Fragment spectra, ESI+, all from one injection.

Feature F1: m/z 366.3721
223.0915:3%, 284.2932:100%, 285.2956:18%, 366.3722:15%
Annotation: The ion is C24H48NO+. Estimated probability 0.91. It comes off at 6.3 min.
Chance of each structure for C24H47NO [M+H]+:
- N-cyclohexyloctadecanamide, CCCCCCCCCCCCCCCCCC(=O)NC1CCCCC1 (0.24)
- N-(3-ethylcyclobutyl)octadecanamide, CCCCCCCCCCCCCCCCCC(=O)NC1CC(CC)C1 (0.04)
- none of these (0.72)
Annotated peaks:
- 284.2932 C18H38NO+ (loss of C6H10)
- 366.3722 C24H48NO+ precursor

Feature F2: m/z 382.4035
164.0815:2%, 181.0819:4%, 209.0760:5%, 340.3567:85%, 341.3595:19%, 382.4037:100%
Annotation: The ion is C25H52NO+. Class: Fatty Acyls. Estimated probability 0.99. It comes off at 7.0 min.
Chance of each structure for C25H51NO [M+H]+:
- N-propan-2-yldocosanamide, CCCCCCCCCCCCCCCCCCCCCC(=O)NC(C)C (0.16)
- N-propyldocosanamide, CCCCCCCCCCCCCCCCCCCCCC(=O)NCCC (0.06)
- none of these (0.78)
Annotated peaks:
- 340.3567 C22H46NO+ (loss of C3H6)
- 382.4037 C25H52NO+ precursor

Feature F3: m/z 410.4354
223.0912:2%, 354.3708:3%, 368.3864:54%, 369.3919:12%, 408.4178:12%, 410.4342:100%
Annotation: The ion is C27H56NO+. Estimated probability 0.99. It comes off at 8.0 min.
Chance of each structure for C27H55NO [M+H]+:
- N-propyltetracosanamide, CCCCCCCCCCCCCCCCCCCCCCCC(=O)NCCC (0.13)
- none of these (0.87)
Annotated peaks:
- 354.3708 C23H48NO+ (loss of C4H8)
- 368.3864 C24H50NO+ (loss of C3H6)
- 410.4342 C27H56NO+ precursor

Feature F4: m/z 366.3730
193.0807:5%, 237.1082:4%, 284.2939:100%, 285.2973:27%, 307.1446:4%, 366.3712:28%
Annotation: The ion is C24H48NO+. Estimated probability 0.99. It comes off at 6.2 min.
Chance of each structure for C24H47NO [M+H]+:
- N-cyclohexyloctadecanamide, CCCCCCCCCCCCCCCCCC(=O)NC1CCCCC1 (0.20)
- N-cyclohexyl-7-ethyl-2-pentylundecanamide, CCCCCC(CCCCC(CC)CCCC)C(=O)NC1CCCCC1 (0.03)
- none of these (0.77)
Annotated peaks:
- 284.2939 C18H38NO+ (loss of C6H10)
- 366.3712 C24H48NO+ precursor

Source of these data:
Acquired on: maXis
Study design: Synthetic mixtures of acyl esters were made by esterification with fatty acids of different chain lengths and analysed by LC-MS/MS to create reference MS/MS spectra. These spectra support reverse metabolomics searches of public data. No biological comparison is designed.
Preparation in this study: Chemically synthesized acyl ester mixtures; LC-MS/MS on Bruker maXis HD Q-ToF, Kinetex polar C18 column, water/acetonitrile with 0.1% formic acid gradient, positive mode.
This injection: run type: standard; material: synthetic acyl ester mixture with fatty acid C22:0; method: LC-MS/MS, maXis Q-ToF, positive mode
Title: Synthetic mixtures of acyl esters
Keywords: acyl esters, lipid
Repository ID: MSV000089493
